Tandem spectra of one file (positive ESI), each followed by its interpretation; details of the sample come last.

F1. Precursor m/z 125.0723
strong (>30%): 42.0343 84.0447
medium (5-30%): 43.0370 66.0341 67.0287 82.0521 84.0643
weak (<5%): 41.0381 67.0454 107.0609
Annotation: The ion is C6H9N2O+. (p = 0.91). Elutes at 112.2 min.

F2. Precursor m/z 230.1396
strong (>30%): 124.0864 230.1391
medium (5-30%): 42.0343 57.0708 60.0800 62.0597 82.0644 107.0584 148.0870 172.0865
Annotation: The ion is C12H16N5+. Likely class: Diazines. (p = 0.94). Elutes at 112.2 min.

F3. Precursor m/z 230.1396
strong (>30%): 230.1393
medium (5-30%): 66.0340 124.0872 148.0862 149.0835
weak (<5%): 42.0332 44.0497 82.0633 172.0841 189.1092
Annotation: The ion is C12H16N5+. Likely class: Diazines. (p = 0.94). Elutes at 112.3 min.

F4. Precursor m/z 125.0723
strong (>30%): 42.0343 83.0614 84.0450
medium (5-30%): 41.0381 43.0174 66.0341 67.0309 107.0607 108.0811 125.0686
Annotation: The ion is C6H9N2O+. (p = 0.91). Elutes at 112.3 min.

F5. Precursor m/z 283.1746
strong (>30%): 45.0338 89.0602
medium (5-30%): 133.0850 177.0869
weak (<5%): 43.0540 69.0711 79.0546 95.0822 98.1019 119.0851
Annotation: Assigned ions: 133.0850 C6H13O3+, 89.0602 C4H9O2+, 45.0338 C2H5O+, 43.0540 C3H7+. [M+H]+ of C12H26O7: Hexaethylene glycol, OCCOCCOCCOCCOCCOCCO, or an isomer much like it. Likely class: Organooxygen compounds. (p = 0.95). Elutes at 112.4 min.
Candidates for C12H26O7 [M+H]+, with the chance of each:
48% Hexaethylene glycol, OCCOCCOCCOCCOCCOCCO
52% none of these

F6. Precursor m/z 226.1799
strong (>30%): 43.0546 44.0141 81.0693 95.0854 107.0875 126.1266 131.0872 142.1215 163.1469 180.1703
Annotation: The ion is C13H24NO2+. (p = 0.97). Elutes at 112.6 min.

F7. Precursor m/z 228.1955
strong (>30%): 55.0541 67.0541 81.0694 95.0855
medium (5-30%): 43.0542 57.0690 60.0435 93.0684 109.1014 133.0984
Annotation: Fragments: 95.0855 C7H11+, 81.0694 C6H9+, 67.0541 C5H7+. The ion is C13H26NO2+. (p = 1.00). Elutes at 112.7 min.

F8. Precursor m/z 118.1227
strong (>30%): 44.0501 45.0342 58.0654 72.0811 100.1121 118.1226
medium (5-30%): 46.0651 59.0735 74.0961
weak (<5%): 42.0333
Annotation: Neutral losses: H2O (water) to 100.1121, C4H11N (diethylamine) to 45.0342. [M+H]+ of N,N-Diethylethanolamine (C6H15NO); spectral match. CCN(CC)CCO. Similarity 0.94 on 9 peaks. Elutes at 112.7 min.

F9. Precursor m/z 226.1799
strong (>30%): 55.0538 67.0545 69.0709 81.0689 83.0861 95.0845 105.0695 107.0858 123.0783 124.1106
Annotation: The ion is C13H24NO2+. (p = 0.99). Elutes at 112.7 min.

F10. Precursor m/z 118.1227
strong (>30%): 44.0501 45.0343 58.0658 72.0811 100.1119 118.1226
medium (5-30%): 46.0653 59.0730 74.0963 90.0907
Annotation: [M+H]+ of N,N-Diethylethanolamine (C6H15NO); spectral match. CCN(CC)CCO. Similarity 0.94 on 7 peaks. Elutes at 112.7 min.

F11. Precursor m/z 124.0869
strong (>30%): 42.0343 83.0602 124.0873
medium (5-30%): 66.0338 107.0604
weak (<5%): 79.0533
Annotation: The ion is C6H10N3+. Possibly formed in the source. (p = 1.00). Elutes at 112.7 min.

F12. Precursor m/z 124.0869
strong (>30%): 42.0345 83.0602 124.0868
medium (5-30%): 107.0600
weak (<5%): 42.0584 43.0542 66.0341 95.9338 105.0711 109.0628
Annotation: The ion is C6H10N3+. Possibly formed in the source. (p = 1.00). Elutes at 112.7 min.

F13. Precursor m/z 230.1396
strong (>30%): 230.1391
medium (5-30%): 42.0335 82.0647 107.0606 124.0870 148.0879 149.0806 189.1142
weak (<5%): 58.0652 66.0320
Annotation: Fragment formulas: 124.0870 C6H10N3+, 107.0606 C6H7N2+, 82.0647 C5H8N+. The ion is C12H16N5+. Likely class: Diazines. (p = 0.94). Elutes at 112.8 min.

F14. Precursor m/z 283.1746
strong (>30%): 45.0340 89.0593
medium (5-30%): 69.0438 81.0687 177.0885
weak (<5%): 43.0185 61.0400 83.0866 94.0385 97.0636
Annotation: [M+H]+ of C12H26O7: Hexaethylene glycol, OCCOCCOCCOCCOCCOCCO, or an isomer much like it. Likely class: Organooxygen compounds. (p = 0.94). Elutes at 112.9 min.
Candidates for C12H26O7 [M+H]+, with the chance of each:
47% Hexaethylene glycol, OCCOCCOCCOCCOCCOCCO
53% none of these

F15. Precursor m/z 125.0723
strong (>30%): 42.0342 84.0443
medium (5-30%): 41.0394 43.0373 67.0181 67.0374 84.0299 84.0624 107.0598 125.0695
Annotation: Peaks explained: 107.0598 C6H7N2+, 84.0443 C4H6NO+, 67.0181 C4H3O+, 42.0342 C2H4N+, 41.0394 C3H5+. The ion is C6H9N2O+. (p = 0.91). Elutes at 112.9 min.

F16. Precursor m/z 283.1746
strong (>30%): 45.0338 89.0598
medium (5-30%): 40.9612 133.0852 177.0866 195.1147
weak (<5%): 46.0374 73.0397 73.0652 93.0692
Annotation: [M+H]+ of C12H26O7: Hexaethylene glycol, OCCOCCOCCOCCOCCOCCO, or an isomer much like it. Likely class: Organooxygen compounds. (p = 0.95). Elutes at 113.0 min.
Candidates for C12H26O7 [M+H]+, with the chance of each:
48% Hexaethylene glycol, OCCOCCOCCOCCOCCOCCO
52% none of these

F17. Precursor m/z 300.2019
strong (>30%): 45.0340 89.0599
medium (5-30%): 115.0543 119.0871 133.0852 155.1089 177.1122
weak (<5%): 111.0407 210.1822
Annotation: Fragment formulas: 89.0599 C4H9O2+, 45.0340 C2H5O+. Hexaethylene glycol, OCCOCCOCCOCCOCCOCCO; C12H26O7, [M+NH4]+. No standard was run. (p = 0.90). Elutes at 113.0 min.
Candidates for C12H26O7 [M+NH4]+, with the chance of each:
90% Hexaethylene glycol, OCCOCCOCCOCCOCCOCCO
10% none of these

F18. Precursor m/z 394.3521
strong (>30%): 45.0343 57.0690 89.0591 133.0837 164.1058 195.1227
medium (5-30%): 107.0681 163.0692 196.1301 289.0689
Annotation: Fragments: 195.1227 C8H19O5+, 57.0690 C4H9+, 45.0343 C2H5O+. Likely formula C21H44O5 ([M+NH4]+, ion C21H48NO5+). Likely class: Organooxygen compounds. (p = 0.92). Elutes at 113.1 min.
Candidates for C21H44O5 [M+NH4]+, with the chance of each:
8% 2-[2-[2-(2-tridecoxyethoxy)ethoxy]ethoxy]ethanol, CCCCCCCCCCCCCOCCOCCOCCOCCO
6% 2-[2-[2-(2-tridecan-7-yloxyethoxy)ethoxy]ethoxy]ethanol, CCCCCCC(CCCCCC)OCCOCCOCCOCCO
4% CCCCCCCCCCCC(C)OCCOCCOCCOCCO (in silico)
82% none of these

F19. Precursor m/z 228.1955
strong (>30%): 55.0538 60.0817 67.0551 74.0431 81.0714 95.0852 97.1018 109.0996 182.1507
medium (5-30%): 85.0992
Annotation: Fragments: 97.1018 C7H13+, 95.0852 C7H11+, 67.0551 C5H7+. The ion is C13H26NO2+. (p = 0.99). Elutes at 113.2 min.

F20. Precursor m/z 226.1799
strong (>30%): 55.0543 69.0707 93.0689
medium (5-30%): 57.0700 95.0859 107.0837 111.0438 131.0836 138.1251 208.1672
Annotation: Peaks explained: 93.0689 C7H9+, 55.0543 C4H7+. The ion is C13H24NO2+. (p = 0.99). Elutes at 113.2 min.

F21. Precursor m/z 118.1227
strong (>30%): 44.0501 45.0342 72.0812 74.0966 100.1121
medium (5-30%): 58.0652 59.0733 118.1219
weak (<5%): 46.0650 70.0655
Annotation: The precursor loses H2O (water) to 100.1121. Level 2: N,N-Diethylethanolamine | C6H15NO | [M+H]+ | CCN(CC)CCO. Class: Organic nitrogen compounds > Organonitrogen compounds. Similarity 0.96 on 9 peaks. Elutes at 113.2 min.

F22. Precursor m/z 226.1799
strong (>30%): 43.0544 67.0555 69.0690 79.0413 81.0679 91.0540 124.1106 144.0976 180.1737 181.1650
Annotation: Fragments: 69.0690 C5H9+, 43.0544 C3H7+. The ion is C13H24NO2+. (p = 0.90). Elutes at 113.3 min.
Candidates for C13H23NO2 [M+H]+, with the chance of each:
10% Cornifronin B, CCC(O)CC(C)C=C(C)C=C(C)C(N)=O
3% 3-(2-Methylbutyryloxy)-tropane, CCC(C)C(=O)OC1CC2CCC(C1)N2C
87% none of these

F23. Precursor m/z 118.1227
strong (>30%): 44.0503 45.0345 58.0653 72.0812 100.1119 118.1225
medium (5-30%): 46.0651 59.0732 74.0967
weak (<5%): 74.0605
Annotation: Fragments: 72.0812 C4H10N+, 44.0503 C2H6N+. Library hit: N,N-Diethylethanolamine; C6H15NO; [M+H]+; CCN(CC)CCO. (Organic nitrogen compounds > Organonitrogen compounds). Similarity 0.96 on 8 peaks. Elutes at 113.3 min.

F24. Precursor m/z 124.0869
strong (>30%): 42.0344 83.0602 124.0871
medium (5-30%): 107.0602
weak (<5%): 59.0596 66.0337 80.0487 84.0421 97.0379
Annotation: Assigned ions: 83.0602 C4H7N2+, 42.0344 C2H4N+. The ion is C6H10N3+. Possibly formed in the source. (p = 1.00). Elutes at 113.3 min.

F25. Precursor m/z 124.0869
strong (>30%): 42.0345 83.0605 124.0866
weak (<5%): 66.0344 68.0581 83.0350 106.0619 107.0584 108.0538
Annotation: Fragments: 83.0605 C4H7N2+, 42.0345 C2H4N+. The ion is C6H10N3+. Possibly formed in the source. (p = 0.98). Elutes at 113.3 min.

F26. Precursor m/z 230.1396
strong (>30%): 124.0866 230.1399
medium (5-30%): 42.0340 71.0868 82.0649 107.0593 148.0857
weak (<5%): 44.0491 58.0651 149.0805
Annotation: The ion is C12H16N5+. Likely class: Diazines. (p = 0.94). Elutes at 113.3 min.

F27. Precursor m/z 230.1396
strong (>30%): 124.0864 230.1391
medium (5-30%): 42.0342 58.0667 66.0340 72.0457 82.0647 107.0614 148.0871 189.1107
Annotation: The ion is C12H16N5+. Likely class: Diazines. (p = 0.94). Elutes at 113.4 min.

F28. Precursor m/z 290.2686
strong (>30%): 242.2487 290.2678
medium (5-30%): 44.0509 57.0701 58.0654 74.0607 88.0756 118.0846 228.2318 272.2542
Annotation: The ion is C16H36NO3+. (p = 0.99). Elutes at 113.5 min.
Candidates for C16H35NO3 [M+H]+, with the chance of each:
52% N,N-bis(2-hydroxyethyl)dodecan-1-amine oxide, CCCCCCCCCCCC[N+]([O-])(CCO)CCO
48% none of these

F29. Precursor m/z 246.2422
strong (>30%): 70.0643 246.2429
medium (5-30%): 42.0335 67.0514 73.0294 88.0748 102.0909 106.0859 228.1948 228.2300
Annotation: Peaks explained: 106.0859 C4H12NO2+, 70.0643 C4H8N+. Likely formula C14H31NO2 ([M+H]+, ion C14H32NO2+). (p = 0.93). Elutes at 113.5 min.
Candidates, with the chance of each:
29% 2-[decyl(2-hydroxyethyl)amino]ethanol, CCCCCCCCCCN(CCO)CCO as [M+H]+
11% Myristic acid, CCCCCCCCCCCCCC(=O)O as [M+NH4]+
60% none of these

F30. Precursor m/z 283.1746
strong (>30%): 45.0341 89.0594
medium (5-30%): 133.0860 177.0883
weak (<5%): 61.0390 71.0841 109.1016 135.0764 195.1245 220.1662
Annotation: [M+H]+ of C12H26O7: Hexaethylene glycol, OCCOCCOCCOCCOCCOCCO, or an isomer much like it. Likely class: Organooxygen compounds. (p = 0.95). Elutes at 113.5 min.
Candidates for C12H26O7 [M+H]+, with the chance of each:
48% Hexaethylene glycol, OCCOCCOCCOCCOCCOCCO
52% none of these

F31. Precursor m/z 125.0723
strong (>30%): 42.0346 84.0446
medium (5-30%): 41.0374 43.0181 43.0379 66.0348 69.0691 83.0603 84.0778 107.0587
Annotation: The ion is C6H9N2O+. (p = 0.91). Elutes at 113.5 min.

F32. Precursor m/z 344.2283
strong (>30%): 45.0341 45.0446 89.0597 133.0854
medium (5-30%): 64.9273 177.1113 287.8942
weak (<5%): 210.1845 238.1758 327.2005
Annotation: heptaethylene glycol, OCCOCCOCCOCCOCCOCCOCCO; C14H30O8, [M+NH4]+. No standard was run. Likely class: Organooxygen compounds. (p = 0.97). Elutes at 113.7 min.
Candidates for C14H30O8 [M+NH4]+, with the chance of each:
97% heptaethylene glycol, OCCOCCOCCOCCOCCOCCOCCO
3% none of these

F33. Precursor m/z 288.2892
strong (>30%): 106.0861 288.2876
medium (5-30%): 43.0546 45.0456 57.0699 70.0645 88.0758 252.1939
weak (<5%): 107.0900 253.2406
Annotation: The ion is C17H38NO2+. (p = 0.98). Elutes at 113.7 min.

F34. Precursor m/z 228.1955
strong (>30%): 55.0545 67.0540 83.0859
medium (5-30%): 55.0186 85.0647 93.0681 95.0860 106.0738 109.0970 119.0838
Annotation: The ion is C13H26NO2+. (p = 0.98). Elutes at 113.7 min.

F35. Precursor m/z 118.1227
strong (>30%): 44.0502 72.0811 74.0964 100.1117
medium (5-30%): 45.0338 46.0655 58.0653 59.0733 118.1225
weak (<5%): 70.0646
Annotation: The precursor loses H2O (water) to 100.1117. C6H15NO, seen as [M+H]+. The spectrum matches N,N-Diethylethanolamine, CCN(CC)CCO (MSI level 2). Class: Organic nitrogen compounds / Organonitrogen compounds. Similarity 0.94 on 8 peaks. Elutes at 113.8 min.

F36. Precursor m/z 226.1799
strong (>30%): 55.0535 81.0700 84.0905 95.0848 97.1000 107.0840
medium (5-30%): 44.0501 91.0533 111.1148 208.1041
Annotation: The ion is C13H24NO2+. (p = 0.93). Elutes at 113.8 min.

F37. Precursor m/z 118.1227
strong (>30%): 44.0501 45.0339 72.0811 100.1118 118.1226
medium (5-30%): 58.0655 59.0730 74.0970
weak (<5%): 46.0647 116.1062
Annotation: C6H15NO, seen as [M+H]+. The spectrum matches N,N-Diethylethanolamine, CCN(CC)CCO (MSI level 2). Class: Organic nitrogen compounds > Organonitrogen compounds. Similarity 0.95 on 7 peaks. Elutes at 113.8 min.

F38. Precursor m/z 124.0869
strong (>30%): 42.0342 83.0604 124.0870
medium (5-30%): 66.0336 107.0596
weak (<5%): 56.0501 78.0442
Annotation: The ion is C6H10N3+. Possibly formed in the source. (p = 1.00). Elutes at 113.8 min.

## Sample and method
Organism or sample type: Homo sapiens
Instrument: 6545 Q-TOF LC/MS
Dose: 2 uL injection
Title: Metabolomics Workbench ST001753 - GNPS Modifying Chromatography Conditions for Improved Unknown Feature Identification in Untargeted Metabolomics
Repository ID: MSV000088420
